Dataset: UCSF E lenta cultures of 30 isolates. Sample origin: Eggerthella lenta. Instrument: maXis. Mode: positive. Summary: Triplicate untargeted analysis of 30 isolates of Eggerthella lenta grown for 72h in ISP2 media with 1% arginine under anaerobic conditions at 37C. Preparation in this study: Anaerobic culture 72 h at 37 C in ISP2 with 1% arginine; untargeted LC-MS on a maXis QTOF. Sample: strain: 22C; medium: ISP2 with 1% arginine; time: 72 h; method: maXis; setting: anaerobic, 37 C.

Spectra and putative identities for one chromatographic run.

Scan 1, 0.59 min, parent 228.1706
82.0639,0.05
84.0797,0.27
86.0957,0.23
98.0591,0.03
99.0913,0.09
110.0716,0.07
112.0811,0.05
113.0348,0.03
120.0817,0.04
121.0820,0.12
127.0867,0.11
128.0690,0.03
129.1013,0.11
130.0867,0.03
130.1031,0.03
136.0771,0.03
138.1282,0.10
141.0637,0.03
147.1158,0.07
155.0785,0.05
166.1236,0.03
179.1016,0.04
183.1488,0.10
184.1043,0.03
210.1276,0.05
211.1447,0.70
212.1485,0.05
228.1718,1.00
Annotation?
Likely formula C11H21N3O2 ([M+H]+, ion C11H22N3O2+). Estimated probability 0.75.
Ranked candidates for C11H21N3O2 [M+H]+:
CC(C)CC1NC(=O)C(CCCN)NC1=O (in silico), p=0.06
3-(4-aminobutyl)-6-propan-2-ylpiperazine-2,5-dione, CC(C)C1NC(=O)C(CCCCN)NC1=O (in silico), p=0.04
not listed, p=0.90
Annotated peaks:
84.0797 C5H10N+ (loss of C6H12N2O2)
86.0957 C5H12N+ (loss of C6H10N2O2)
98.0591 C5H8NO+ (loss of C6H14N2O)
99.0913 C5H11N2+ (loss of C6H11NO2)
110.0716 C5H8N3+ (loss of C6H14O2)
113.0348 C4H5N2O2+ (loss of C7H17N)
120.0817 C8H10N+ (loss of C3H12N2O2)
127.0867 C6H11N2O+ (loss of C5H11NO)
129.1013 C6H13N2O+ (loss of C5H9NO)
130.0867 C6H12NO2+ (loss of C5H10N2)
138.1282 C9H16N+ (loss of C2H6N2O2)
166.1236 C10H16NO+ (loss of CH6N2O)
183.1488 C10H19N2O+ (loss of CH3NO)
211.1447 C11H19N2O2+ (loss of NH3)
228.1718 C11H22N3O2+ (precursor)

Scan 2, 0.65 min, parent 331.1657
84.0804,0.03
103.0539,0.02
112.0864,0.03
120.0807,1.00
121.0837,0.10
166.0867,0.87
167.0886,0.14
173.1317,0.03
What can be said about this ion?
Composition C18H23N2O4+; not identified further. Estimated probability 1.00.
Annotated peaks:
120.0807 C8H10N+
166.0867 C9H12NO2+ (loss of C9H11NO2)

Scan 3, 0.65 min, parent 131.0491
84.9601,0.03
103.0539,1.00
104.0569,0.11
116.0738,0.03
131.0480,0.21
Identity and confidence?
Composition C9H7O+; not identified further. Estimated probability 0.99.
Annotated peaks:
103.0539 C8H7+ (loss of CO)
131.0480 C9H7O+ (precursor)

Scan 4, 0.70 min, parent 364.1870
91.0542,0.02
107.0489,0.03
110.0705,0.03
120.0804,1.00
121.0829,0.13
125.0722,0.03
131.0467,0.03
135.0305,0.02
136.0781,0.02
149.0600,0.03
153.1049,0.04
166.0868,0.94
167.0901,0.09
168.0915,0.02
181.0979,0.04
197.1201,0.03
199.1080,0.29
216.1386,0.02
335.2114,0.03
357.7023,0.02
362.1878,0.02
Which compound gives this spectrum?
Likely formula C18H25N3O5 ([M+H]+, ion C18H26N3O5+). Estimated probability 0.95.
Annotated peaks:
120.0804 C8H10N+
166.0868 C9H12NO2+ (loss of C9H14N2O3)
181.0979 C9H13N2O2+ (loss of C9H13NO3)
199.1080 C9H15N2O3+ (loss of C9H11NO2)

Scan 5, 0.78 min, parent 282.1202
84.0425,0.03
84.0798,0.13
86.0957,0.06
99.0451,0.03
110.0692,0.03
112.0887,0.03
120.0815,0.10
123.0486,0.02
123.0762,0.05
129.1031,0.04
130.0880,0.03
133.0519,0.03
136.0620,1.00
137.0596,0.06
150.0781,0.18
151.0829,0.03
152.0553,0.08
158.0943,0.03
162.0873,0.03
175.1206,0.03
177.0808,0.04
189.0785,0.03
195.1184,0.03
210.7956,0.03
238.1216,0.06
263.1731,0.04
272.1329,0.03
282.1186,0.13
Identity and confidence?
Likely formula C11H15N5O4 ([M+H]+, ion C11H16N5O4+). Estimated probability 0.91.
Ranked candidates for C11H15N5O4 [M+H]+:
3'-O-Methyladenosine, COC1C(CO)OC(n2cnc3c(N)ncnc32)C1O, p=0.10
2-(6-aminopurin-9-yl)-4,5-bis(hydroxymethyl)oxolan-3-ol, Nc1ncnc2c1ncn2C1OC(CO)C(CO)C1O, p=0.08
CC1(O)C(CO)OC(n2cnc3c(N)ncnc32)C1O, p=0.05
not listed, p=0.77
Annotated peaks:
84.0798 C5H10N+ (loss of C6H6N4O4)
86.0957 C5H12N+ (loss of C6H4N4O4)
120.0815 C8H10N+ (loss of C3H6N4O4)
123.0762 C3H11N2O3+ (loss of C8H5N3O)
136.0620 C5H6N5+ (loss of C6H10O4)
137.0596 C8H9O2+ (loss of C3H7N5O2)
150.0781 C6H8N5+ (loss of C5H8O4)
282.1186 C11H16N5O4+ (precursor)

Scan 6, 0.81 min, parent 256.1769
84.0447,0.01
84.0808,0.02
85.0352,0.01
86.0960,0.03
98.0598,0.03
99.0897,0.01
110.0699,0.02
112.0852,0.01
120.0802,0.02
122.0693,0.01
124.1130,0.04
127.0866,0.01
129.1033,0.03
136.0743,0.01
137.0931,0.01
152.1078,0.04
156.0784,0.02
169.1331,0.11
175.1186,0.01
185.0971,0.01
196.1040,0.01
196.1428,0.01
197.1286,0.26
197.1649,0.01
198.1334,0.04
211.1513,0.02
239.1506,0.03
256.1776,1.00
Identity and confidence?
Likely formula C11H21N5O2 ([M+H]+, ion C11H22N5O2+). Likely class: Carboxylic acids and derivatives. Estimated probability 0.94.
Ranked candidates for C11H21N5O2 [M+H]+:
CC(C)C1NC(=O)C(CCCNC(=N)N)NC1=O (in silico), p=0.18
not listed, p=0.82
Annotated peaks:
84.0447 C4H6NO+ (loss of C7H16N4O)
84.0808 C5H10N+ (loss of C6H12N4O2)
86.0960 C5H12N+ (loss of C6H10N4O2)
98.0598 C5H8NO+ (loss of C6H14N4O)
120.0802 C8H10N+ (loss of C3H12N4O2)
124.1130 C8H14N+ (loss of C3H8N4O2)
152.1078 C9H14NO+ (loss of C2H8N4O)
169.1331 C9H17N2O+ (loss of C2H5N3O)
175.1186 C6H15N4O2+ (loss of C5H7N)
197.1286 C10H17N2O2+ (loss of CH5N3)
239.1506 C11H19N4O2+ (loss of NH3)
256.1776 C11H22N5O2+ (precursor)

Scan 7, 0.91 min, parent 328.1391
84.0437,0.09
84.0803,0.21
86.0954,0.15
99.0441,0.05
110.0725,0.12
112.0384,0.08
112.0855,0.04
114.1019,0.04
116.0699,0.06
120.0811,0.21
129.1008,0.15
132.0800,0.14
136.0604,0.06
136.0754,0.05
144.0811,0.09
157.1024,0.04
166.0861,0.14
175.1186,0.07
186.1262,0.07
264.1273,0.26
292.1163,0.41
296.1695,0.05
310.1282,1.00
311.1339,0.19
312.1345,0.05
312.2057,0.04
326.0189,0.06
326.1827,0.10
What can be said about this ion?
Composition C15H22NO7+; not identified further. Estimated probability 0.97.
Annotated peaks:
84.0437 C4H6NO+
84.0803 C5H10N+
86.0954 C5H12N+
99.0441 C5H7O2+
112.0384 C5H6NO2+
116.0699 C5H10NO2+
120.0811 C8H10N+
132.0800 C9H10N+ (loss of C6H12O7)
136.0604 C4H10NO4+ (loss of C11H12O3)
136.0754 C8H10NO+ (loss of C7H12O6)
144.0811 C10H10N+ (loss of C5H12O7)
166.0861 C9H12NO2+ (loss of C6H10O5)
292.1163 C15H18NO5+ (loss of 2 H2O)
310.1282 C15H20NO6+ (loss of H2O)

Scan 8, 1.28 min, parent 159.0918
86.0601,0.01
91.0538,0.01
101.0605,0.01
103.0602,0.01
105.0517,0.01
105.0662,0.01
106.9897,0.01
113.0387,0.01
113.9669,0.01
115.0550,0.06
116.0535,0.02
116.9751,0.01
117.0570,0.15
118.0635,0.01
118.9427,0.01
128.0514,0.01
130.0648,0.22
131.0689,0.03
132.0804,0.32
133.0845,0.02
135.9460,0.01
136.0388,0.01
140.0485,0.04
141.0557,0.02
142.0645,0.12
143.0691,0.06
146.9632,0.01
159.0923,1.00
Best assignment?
Likely formula C10H10N2 ([M+H]+, ion C10H11N2+). Estimated probability 0.94.
Ranked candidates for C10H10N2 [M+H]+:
1,2,3,4-tetrahydropyrrolo[2,3-b]indole, c1ccc2c3c([nH]c2c1)NCC3, p=0.29
4-(1H-pyridin-4-ylidene)-1H-pyridine, C1=CC(=C2C=CNC=C2)C=CN1, p=0.07
3-(aziridin-2-yl)-1H-indole, c1ccc2c(C3CN3)c[nH]c2c1, p=0.05
1,2,3,4-tetrahydropyrrolo[3,4-b]indole, c1ccc2c3c([nH]c2c1)CNC3, p=0.05
2-(1H-indol-3-yl)ethanimine, N=CCc1c[nH]c2ccccc12, p=0.04
not listed, p=0.50
Annotated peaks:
115.0550 C9H7+ (loss of CH4N2)
117.0570 C8H7N+•
130.0648 C9H8N+ (loss of CH3N)
132.0804 C9H10N+ (loss of HCN)
142.0645 C10H8N+ (loss of NH3)
159.0923 C10H11N2+ (precursor)

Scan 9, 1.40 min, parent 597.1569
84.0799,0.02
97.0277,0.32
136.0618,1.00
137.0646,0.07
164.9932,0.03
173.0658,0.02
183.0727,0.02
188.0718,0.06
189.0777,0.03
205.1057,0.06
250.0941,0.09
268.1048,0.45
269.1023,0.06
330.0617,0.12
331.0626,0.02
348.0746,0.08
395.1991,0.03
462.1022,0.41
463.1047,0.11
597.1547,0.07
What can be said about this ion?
Likely formula C20H25N10O10P ([M+H]+, ion C20H26N10O10P+). Estimated probability 0.98.
Ranked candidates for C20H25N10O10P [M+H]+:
Nc1ncnc2c1ncn2C1OC(COP(=O)(O)OC2C(CO)OC(n3cnc4c(N)ncnc43)C2O)C(O)C1O, p=0.46
Nc1ncnc2c1ncn2C1OC(COP(=O)(O)OC2C(O)C(CO)OC2n2cnc3c(N)ncnc32)C(O)C1O, p=0.18
Nc1ncnc2c1ncn2C1OC(COP(=O)(O)OCC2OC(n3cnc4c(N)ncnc43)C(O)C2O)C(O)C1O, p=0.03
Nc1ncnc2c1ncn2C1OC(CO)C(OP(=O)(O)OC2C(CO)OC(n3cnc4c(N)ncnc43)C2O)C1O, p=0.03
not listed, p=0.30
Annotated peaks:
97.0277 C5H5O2+
136.0618 C5H6N5+
597.1547 C20H26N10O10P+ (precursor)

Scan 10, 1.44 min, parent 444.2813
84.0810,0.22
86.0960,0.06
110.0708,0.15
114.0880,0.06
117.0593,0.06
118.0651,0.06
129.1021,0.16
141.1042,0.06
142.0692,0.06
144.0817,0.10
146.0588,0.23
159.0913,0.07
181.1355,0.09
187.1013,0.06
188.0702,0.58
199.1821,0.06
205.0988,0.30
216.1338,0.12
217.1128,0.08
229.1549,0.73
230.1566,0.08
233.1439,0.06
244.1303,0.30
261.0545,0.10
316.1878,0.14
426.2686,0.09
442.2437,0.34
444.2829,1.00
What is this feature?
Likely formula C20H37N5O6 ([M+H]+, ion C20H38N5O6+). Estimated probability 0.94.
Annotated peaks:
84.0810 C5H10N+
86.0960 C5H12N+
110.0708 C5H8N3+
118.0651 C8H8N+
129.1021 C6H13N2O+
144.0817 C10H10N+
146.0588 C7H6N4+•
159.0913 C10H11N2+
188.0702 C11H10NO2+
216.1338 C9H18N3O3+
229.1549 C11H21N2O3+
426.2686 C20H36N5O5+ (loss of H2O)
444.2829 C20H38N5O6+ (precursor)

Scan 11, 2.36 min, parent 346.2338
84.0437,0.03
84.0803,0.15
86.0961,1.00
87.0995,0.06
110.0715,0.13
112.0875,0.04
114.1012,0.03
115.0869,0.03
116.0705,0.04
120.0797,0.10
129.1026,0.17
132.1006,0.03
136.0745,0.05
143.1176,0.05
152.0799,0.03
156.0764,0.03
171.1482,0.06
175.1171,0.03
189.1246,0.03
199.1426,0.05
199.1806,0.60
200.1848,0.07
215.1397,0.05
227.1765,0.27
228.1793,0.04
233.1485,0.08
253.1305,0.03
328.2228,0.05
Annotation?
Likely formula C16H31N3O5 ([M+H]+, ion C16H32N3O5+). Likely class: Polypeptides. Estimated probability 0.96.
Annotated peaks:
84.0803 C5H10N+
86.0961 C5H12N+
110.0715 C5H8N3+
112.0875 C5H10N3+
120.0797 C8H10N+
129.1026 C6H13N2O+
143.1176 C7H15N2O+
171.1482 C9H19N2O+ (loss of C7H13NO4)
199.1806 C11H23N2O+ (loss of C5H9NO4)
215.1397 C10H19N2O3+ (loss of C6H13NO2)
227.1765 C12H23N2O2+ (loss of C4H9NO3)
233.1485 C10H21N2O4+ (loss of C6H11NO)
328.2228 C16H30N3O4+ (loss of H2O)

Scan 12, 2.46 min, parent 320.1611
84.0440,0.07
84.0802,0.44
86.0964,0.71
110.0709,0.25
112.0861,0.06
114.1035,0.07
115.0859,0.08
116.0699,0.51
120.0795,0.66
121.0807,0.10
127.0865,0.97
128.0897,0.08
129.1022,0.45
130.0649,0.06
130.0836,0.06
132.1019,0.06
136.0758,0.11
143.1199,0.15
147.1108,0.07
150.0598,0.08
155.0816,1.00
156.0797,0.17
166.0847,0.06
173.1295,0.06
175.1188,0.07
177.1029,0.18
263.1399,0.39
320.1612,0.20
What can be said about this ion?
Likely formula C16H21N3O4 ([M+H]+, ion C16H22N3O4+). Estimated probability 0.98.
Ranked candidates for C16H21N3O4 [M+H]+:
Gly-Phe-Pro, NCC(=O)NC(Cc1ccccc1)C(=O)N1CCCC1C(=O)O, p=0.10
Gly-Pro-Phe, NCC(=O)N1CCCC1C(=O)NC(Cc1ccccc1)C(=O)O, p=0.10
not listed, p=0.80
Annotated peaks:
84.0440 C4H6NO+
84.0802 C5H10N+
86.0964 C5H12N+
110.0709 C5H8N3+
112.0861 C5H10N3+
115.0859 C5H11N2O+
116.0699 C5H10NO2+
127.0865 C6H11N2O+ (loss of C10H11NO3)
129.1022 C6H13N2O+ (loss of C10H9NO3)
130.0649 C9H8N+ (loss of C7H14N2O4)
132.1019 C6H14NO2+ (loss of C10H8N2O2)
136.0758 C8H10NO+ (loss of C8H12N2O3)
155.0816 C7H11N2O2+ (loss of C9H11NO2)
156.0797 C11H10N+ (loss of C5H12N2O4)
177.1029 C10H13N2O+ (loss of C6H9NO3)
263.1399 C14H19N2O3+ (loss of C2H3NO)
320.1612 C16H22N3O4+ (precursor)

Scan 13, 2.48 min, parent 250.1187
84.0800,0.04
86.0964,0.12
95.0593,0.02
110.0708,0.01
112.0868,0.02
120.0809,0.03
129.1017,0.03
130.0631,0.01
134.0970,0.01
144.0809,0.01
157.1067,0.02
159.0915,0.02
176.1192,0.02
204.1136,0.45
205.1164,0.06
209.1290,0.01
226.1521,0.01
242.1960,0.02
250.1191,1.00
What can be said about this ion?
Ion formula probably C12H16N3O3+. Estimated probability 0.85.
Annotated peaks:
84.0800 C5H10N+ (loss of C7H6N2O3)
86.0964 C5H12N+ (loss of C7H4N2O3)
95.0593 C5H7N2+ (loss of C7H9NO3)
112.0868 C5H10N3+ (loss of C7H6O3)
120.0809 C8H10N+ (loss of C4H6N2O3)
129.1017 C6H13N2O+ (loss of C6H3NO2)
204.1136 C11H14N3O+ (loss of CH2O2)
250.1191 C12H16N3O3+ (precursor)

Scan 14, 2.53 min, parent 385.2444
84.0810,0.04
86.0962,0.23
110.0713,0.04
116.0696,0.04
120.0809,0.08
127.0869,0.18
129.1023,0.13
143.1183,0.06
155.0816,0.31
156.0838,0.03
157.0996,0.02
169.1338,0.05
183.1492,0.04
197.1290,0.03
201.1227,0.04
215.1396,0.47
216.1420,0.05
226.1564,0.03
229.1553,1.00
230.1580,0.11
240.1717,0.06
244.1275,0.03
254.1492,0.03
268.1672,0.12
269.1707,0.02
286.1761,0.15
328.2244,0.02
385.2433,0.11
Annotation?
Likely formula C18H32N4O5 ([M+H]+, ion C18H33N4O5+). Estimated probability 0.96.
Ranked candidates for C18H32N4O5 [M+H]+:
CCC(C)C(NC(=O)C1CCCN1C(=O)CNC(=O)C(N)C(C)C)C(=O)O (in silico), p=0.12
CC(C)CC(NC(=O)C1CCCN1C(=O)CNC(=O)C(N)C(C)C)C(=O)O (in silico), p=0.07
not listed, p=0.81
Annotated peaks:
86.0962 C5H12N+
120.0809 C8H10N+
127.0869 C6H11N2O+
129.1023 C6H13N2O+
143.1183 C7H15N2O+
155.0816 C7H11N2O2+
169.1338 C9H17N2O+
215.1396 C10H19N2O3+ (loss of C8H14N2O2)
229.1553 C11H21N2O3+ (loss of C7H12N2O2)
286.1761 C13H24N3O4+ (loss of C5H9NO)
385.2433 C18H33N4O5+ (precursor)

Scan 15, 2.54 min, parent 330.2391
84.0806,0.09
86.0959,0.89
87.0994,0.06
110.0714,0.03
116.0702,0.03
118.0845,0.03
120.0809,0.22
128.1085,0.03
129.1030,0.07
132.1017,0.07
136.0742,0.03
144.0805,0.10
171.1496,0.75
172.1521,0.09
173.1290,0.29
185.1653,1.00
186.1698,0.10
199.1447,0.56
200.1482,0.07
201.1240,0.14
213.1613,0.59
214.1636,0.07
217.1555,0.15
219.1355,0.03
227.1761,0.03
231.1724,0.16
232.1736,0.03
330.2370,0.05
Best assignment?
Likely formula C16H31N3O4 ([M+H]+, ion C16H32N3O4+). Estimated probability 1.00.
Ranked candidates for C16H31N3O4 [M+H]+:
Leu-Val-Val, CC(C)CC(N)C(=O)NC(C(=O)NC(C(=O)O)C(C)C)C(C)C, p=0.08
Ile-Val-Val, CCC(C)C(N)C(=O)NC(C(=O)NC(C(=O)O)C(C)C)C(C)C, p=0.04
not listed, p=0.88
Annotated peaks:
84.0806 C5H10N+
86.0959 C5H12N+
120.0809 C8H10N+
129.1030 C6H13N2O+
132.1017 C6H14NO2+ (loss of C10H18N2O2)
144.0805 C10H10N+ (loss of C6H22N2O4)
171.1496 C9H19N2O+ (loss of C7H13NO3)
173.1290 C8H17N2O2+ (loss of C8H15NO2)
185.1653 C10H21N2O+ (loss of C6H11NO3)
199.1447 C10H19N2O2+ (loss of C6H13NO2)
201.1240 C9H17N2O3+ (loss of C7H15NO)
217.1555 C10H21N2O3+ (loss of C6H11NO)
231.1724 C14H21N3+•
330.2370 C16H32N3O4+ (precursor)

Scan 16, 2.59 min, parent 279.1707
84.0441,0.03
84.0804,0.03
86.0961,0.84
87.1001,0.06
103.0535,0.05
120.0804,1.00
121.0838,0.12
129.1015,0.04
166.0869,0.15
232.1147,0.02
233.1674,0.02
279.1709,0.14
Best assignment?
Neutral formula C15H22N2O3 ([M+H]+); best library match H-Leu-Phe-OH, SMILES CC(C)CC(N)C(=O)NC(Cc1ccccc1)C(=O)O. Ambiguous: H-Phe-Leu-OH (CC(C)CC(NC(=O)C(N)Cc1ccccc1)C(=O)O) fits too.
Annotated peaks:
84.0804 C5H10N+ (loss of C10H13NO3)
86.0961 C5H12N+ (loss of C10H11NO3)
103.0535 C8H7+ (loss of C7H16N2O3)
120.0804 C8H10N+ (loss of C7H13NO3)
166.0869 C9H12NO2+ (loss of C6H11NO)
279.1709 C15H23N2O3+ (precursor)

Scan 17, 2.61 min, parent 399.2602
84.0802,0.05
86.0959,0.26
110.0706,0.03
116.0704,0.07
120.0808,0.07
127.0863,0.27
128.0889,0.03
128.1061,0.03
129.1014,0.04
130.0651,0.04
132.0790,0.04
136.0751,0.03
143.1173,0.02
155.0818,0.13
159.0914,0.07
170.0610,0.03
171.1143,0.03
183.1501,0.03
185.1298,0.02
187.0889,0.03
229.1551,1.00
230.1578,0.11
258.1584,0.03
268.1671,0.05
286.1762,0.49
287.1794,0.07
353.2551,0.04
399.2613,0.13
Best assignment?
Likely formula C19H34N4O5 ([M+H]+, ion C19H35N4O5+). Likely class: Polypeptides. Estimated probability 1.00.
Annotated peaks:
84.0802 C5H10N+
86.0959 C5H12N+
116.0704 C5H10NO2+
120.0808 C8H10N+
127.0863 C6H11N2O+
129.1014 C6H13N2O+
130.0651 C9H8N+
155.0818 C7H11N2O2+
159.0914 C10H11N2+
229.1551 C11H21N2O3+ (loss of C8H14N2O2)
286.1762 C13H24N3O4+ (loss of C6H11NO)
399.2613 C19H35N4O5+ (precursor)

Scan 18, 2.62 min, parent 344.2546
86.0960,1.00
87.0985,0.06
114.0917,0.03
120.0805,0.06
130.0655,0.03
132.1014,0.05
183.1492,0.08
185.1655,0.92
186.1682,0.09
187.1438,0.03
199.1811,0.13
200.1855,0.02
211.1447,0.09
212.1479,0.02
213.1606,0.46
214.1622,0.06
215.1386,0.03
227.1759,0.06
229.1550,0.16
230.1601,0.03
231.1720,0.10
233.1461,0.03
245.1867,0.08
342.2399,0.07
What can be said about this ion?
Likely formula C17H33N3O4 ([M+H]+, ion C17H34N3O4+). Estimated probability 0.99.
Annotated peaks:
86.0960 C5H12N+
120.0805 C8H10N+
132.1014 C6H14NO2+
183.1492 C10H19N2O+ (loss of C7H15NO3)
185.1655 C10H21N2O+ (loss of C7H13NO3)
199.1811 C11H23N2O+ (loss of C6H11NO3)
211.1447 C11H19N2O2+ (loss of C6H15NO2)
213.1606 C11H21N2O2+ (loss of C6H13NO2)
227.1759 C12H23N2O2+ (loss of C5H11NO2)
229.1550 C11H21N2O3+ (loss of C6H13NO)
245.1867 C12H25N2O3+ (loss of C5H9NO)

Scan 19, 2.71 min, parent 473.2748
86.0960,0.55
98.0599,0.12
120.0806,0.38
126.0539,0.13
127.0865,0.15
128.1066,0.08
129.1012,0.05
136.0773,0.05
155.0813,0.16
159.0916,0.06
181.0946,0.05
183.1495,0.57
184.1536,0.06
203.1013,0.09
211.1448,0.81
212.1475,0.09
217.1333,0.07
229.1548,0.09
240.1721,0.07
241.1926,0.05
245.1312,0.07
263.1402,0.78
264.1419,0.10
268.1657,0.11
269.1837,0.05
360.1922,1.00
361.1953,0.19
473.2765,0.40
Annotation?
Likely formula C25H36N4O5 ([M+H]+, ion C25H37N4O5+). Estimated probability 0.97.
Ranked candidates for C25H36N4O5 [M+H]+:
CC(C)CC(N)C(=O)N1CCCC1C(=O)N1CCCC1C(=O)NC(Cc1ccccc1)C(=O)O (in silico), p=0.09
CCC(C)C(N)C(=O)N1CCCC1C(=O)N1CCCC1C(=O)NC(Cc1ccccc1)C(=O)O (in silico), p=0.04
not listed, p=0.87
Annotated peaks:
86.0960 C5H12N+
98.0599 C5H8NO+
120.0806 C8H10N+
126.0539 C6H8NO2+
127.0865 C6H11N2O+
128.1066 C7H14NO+
129.1012 C6H13N2O+
155.0813 C7H11N2O2+
159.0916 C10H11N2+
183.1495 C10H19N2O+
203.1013 C8H15N2O4+
211.1448 C11H19N2O2+
217.1333 C13H17N2O+
229.1548 C11H21N2O3+
245.1312 C19H17+
263.1402 C14H19N2O3+
268.1657 C13H22N3O3+
360.1922 C19H26N3O4+ (loss of C6H11NO)
473.2765 C25H37N4O5+ (precursor)

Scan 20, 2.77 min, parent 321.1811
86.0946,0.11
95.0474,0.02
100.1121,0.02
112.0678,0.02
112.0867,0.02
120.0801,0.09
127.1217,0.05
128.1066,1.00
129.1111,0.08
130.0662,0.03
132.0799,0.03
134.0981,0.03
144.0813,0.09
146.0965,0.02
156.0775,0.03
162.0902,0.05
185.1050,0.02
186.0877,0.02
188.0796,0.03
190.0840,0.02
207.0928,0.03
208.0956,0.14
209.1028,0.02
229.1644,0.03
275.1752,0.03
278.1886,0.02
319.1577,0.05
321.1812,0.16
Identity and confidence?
Likely formula C17H24N2O4 ([M+H]+, ion C17H25N2O4+). Likely class: Carboxylic acids and derivatives. Estimated probability 0.91.
Ranked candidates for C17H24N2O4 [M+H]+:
CC(=O)NC(CC(C)C)C(=O)NC(Cc1ccccc1)C(=O)O, p=0.14
not listed, p=0.86
Annotated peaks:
120.0801 C8H10N+
128.1066 C7H14NO+ (loss of C10H11NO3)
144.0813 C10H10N+ (loss of C7H15NO4)
162.0902 C10H12NO+ (loss of C7H13NO3)
208.0956 C11H14NO3+ (loss of C6H11NO)
321.1812 C17H25N2O4+ (precursor)

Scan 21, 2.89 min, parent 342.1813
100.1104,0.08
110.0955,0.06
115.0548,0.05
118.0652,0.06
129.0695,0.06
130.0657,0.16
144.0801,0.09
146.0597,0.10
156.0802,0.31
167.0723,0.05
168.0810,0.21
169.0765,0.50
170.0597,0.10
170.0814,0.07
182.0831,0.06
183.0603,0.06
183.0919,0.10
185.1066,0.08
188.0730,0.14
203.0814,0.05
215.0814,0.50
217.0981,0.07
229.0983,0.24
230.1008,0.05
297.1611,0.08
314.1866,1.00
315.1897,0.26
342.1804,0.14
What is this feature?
Likely formula C19H23N3O3 ([M+H]+, ion C19H24N3O3+). Estimated probability 0.97.
Annotated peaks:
110.0955 C7H12N+
115.0548 C9H7+
118.0652 C8H8N+
129.0695 C10H9+
130.0657 C9H8N+
144.0801 C10H10N+ (loss of C9H14N2O3)
146.0597 C9H8NO+ (loss of C10H16N2O2)
156.0802 C11H10N+ (loss of C8H14N2O3)
168.0810 C12H10N+ (loss of C7H14N2O3)
169.0765 C11H9N2+ (loss of C8H15NO3)
170.0597 C11H8NO+ (loss of C8H16N2O2)
183.0919 C12H11N2+ (loss of C7H13NO3)
185.1066 C12H13N2+ (loss of C7H11NO3)
203.0814 C11H11N2O2+ (loss of C8H13NO)
215.0814 C12H11N2O2+ (loss of C7H13NO)
217.0981 C12H13N2O2+ (loss of C7H11NO)
229.0983 C13H13N2O2+ (loss of C6H11NO)
297.1611 C18H21N2O2+ (loss of CH3NO)
314.1866 C18H24N3O2+ (loss of CO)
342.1804 C19H24N3O3+ (precursor)

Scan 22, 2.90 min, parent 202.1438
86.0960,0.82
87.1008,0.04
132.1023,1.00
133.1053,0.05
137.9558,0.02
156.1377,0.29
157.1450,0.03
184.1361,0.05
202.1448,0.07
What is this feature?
Likely formula C10H19NO3 ([M+H]+, ion C10H20NO3+). Estimated probability 0.81.
Ranked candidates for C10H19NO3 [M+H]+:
3-methyl-2-(2-methylpropanoylamino)pentanoic acid, CCC(C)C(NC(=O)C(C)C)C(=O)O, p=0.06
C4:0 N-Acyl Leucine, CCCC(=O)NC(CC(C)C)C(=O)O, p=0.04
not listed, p=0.90
Annotated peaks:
86.0960 C5H12N+ (loss of C5H8O3)
132.1023 C6H14NO2+ (loss of C4H6O)
156.1377 C9H18NO+ (loss of CH2O2)
202.1448 C10H20NO3+ (precursor)
